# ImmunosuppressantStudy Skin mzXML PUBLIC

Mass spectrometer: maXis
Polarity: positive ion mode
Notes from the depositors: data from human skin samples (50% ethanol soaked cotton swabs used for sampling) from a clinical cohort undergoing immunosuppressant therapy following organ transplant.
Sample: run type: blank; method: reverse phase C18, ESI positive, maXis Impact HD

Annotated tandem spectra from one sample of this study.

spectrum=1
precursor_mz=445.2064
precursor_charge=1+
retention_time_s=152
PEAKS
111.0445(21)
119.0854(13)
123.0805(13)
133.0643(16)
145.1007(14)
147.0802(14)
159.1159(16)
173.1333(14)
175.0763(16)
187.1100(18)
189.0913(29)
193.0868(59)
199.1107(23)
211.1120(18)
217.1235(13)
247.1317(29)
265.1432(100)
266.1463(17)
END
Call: C21H32O10, [M+H]+, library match (level 2). SMILES CC(C=CC1(O)C2(C)COC1(C)CC(OC1OC(CO)C(O)C(O)C1O)C2)=CC(=O)O Isomers are not excluded. Compound class: Lipids and lipid-like molecules / Prenol lipids.
Peak assignments: 111.0445 = C6H7O2+; 119.0854 = C9H11+; 123.0805 = C8H11O+; 133.0643 = C9H9O+; 145.1007 = C11H13+; 147.0802 = C10H11O+; 159.1159 = C12H15+; 173.1333 = C13H17+; 175.0763 = C11H11O2+; 189.0913 = C12H13O2+; 193.0868 = C11H13O3+; 199.1107 = C14H15O+; 211.1120 = C15H15O+; 217.1235 = C14H17O2+; 247.1317 = C15H19O3+ (loss of C6H14O7); 265.1432 = C15H21O4+ (loss of C6H12O6)

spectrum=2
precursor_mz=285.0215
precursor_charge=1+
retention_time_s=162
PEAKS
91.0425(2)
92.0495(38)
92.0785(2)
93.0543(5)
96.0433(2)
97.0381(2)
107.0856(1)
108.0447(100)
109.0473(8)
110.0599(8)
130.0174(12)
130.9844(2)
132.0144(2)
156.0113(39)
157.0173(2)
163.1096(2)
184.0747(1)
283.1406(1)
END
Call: Level 3: C10H9ClN4O2S | [M+H]+ | Sulfachloropyridazine or isomer | c1cc(Cl)nnc1NS(=O)(=O)c1ccc(N)cc1. Class: Benzenoids > Benzene and substituted derivatives.
Peak assignments: 92.0495 = C6H6N+ (loss of C4H4ClN3O2S); 108.0447 = C6H6NO+ (loss of C4H4ClN3OS); 110.0599 = C6H8NO+ (loss of C4H2ClN3OS); 130.0174 = C4H5ClN3+ (loss of C6H5NO2S); 156.0113 = C6H6NO2S+ (loss of C4H4ClN3)

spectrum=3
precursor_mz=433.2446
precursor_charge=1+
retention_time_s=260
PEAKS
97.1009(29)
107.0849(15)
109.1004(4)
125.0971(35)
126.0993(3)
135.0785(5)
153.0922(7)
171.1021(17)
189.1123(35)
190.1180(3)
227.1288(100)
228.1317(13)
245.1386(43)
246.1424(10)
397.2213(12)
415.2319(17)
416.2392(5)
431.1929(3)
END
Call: Best ion formula, uncertain: C21H37O9+.
Peak assignments: 97.1009 = C7H13+; 107.0849 = C8H11+; 125.0971 = C8H13O+; 171.1021 = C9H15O3+; 189.1123 = C9H17O4+; 227.1288 = C12H19O4+; 245.1386 = C12H21O5+ (loss of C9H16O4); 397.2213 = C21H33O7+ (loss of 2 H2O); 415.2319 = C21H35O8+ (loss of H2O)

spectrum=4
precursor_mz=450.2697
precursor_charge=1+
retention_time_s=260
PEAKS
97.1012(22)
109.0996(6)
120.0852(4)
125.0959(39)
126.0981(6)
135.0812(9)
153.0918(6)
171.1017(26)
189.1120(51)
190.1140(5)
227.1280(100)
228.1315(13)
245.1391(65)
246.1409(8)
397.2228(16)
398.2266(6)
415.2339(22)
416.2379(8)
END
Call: Best ion formula, uncertain: C21H40NO9+.
Peak assignments: 97.1012 = C7H13+; 125.0959 = C8H13O+; 135.0812 = C9H11O+; 153.0918 = C9H13O2+; 171.1017 = C9H15O3+; 189.1120 = C9H17O4+; 227.1280 = C12H19O4+; 245.1391 = C12H21O5+; 397.2228 = C21H33O7+ (loss of 2 H2O + NH3); 415.2339 = C21H35O8+ (loss of H2O + NH3)

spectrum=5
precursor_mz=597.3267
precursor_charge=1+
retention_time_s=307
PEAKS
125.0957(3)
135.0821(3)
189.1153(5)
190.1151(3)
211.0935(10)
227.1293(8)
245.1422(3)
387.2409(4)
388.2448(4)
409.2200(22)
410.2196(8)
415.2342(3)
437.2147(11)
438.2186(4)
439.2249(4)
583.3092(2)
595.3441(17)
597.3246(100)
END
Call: Ion C29H50NaO11+, likely [M+Na]+ of C29H50O11; structure open. Another ion of the same compound would help confirm this.
Peak assignments: 125.0957 = C8H13O+; 211.0935 = C9H16NaO4+; 227.1293 = C12H19O4+; 415.2342 = C21H35O8+ (loss of C8H15NaO3); 437.2147 = C21H34NaO8+ (loss of C8H16O3); 583.3092 = C28H48NaO11+ (loss of CH2); 597.3246 = precursor

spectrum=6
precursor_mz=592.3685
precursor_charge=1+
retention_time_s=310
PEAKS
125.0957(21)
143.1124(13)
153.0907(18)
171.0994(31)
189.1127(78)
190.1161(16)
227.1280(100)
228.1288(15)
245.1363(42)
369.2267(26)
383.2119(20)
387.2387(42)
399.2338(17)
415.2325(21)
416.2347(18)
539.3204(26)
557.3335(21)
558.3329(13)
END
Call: Ion C29H54NO11+, likely [M+NH4]+ of C29H50O11; structure open.
Peak assignments: 125.0957 = C8H13O+; 153.0907 = C9H13O2+; 189.1127 = C9H17O4+; 227.1280 = C12H19O4+; 369.2267 = C20H33O6+; 387.2387 = C20H35O7+; 415.2325 = C21H35O8+ (loss of C8H19NO3); 539.3204 = C29H47O9+ (loss of 2 H2O + NH3); 557.3335 = C29H49O10+ (loss of H2O + NH3)

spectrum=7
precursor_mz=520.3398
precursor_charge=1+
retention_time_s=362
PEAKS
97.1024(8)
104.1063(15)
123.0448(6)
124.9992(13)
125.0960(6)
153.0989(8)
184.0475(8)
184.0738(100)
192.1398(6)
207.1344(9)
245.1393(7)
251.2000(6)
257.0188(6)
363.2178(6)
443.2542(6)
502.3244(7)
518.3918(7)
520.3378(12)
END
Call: [M+H]+ of LPC 18:2, C26H50NO7P (rule-based lipid annotation).
Peak assignments: 104.1063 = C5H14NO+; 123.0448 = C7H7O2+; 124.9992 = C2H6O4P+; 125.0960 = C8H13O+; 184.0738 = C5H15NO4P+; 251.2000 = C16H27O2+; 443.2542 = C23H40O6P+ (loss of C3H11NO); 520.3378 = precursor

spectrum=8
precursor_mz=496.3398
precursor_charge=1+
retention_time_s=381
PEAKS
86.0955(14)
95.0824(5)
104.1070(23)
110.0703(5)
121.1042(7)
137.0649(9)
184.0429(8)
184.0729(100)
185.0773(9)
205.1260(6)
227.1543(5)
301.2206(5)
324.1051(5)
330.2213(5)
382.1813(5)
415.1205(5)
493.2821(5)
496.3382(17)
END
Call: Fragments are those of a lysophosphatidylcholine. Mass fits LPC 16:0, C24H50NO7P, as [M+H]+.
Peak assignments: 86.0955 = C5H12N+; 104.1070 = C5H14NO+; 184.0729 = C5H15NO4P+; 496.3382 = precursor
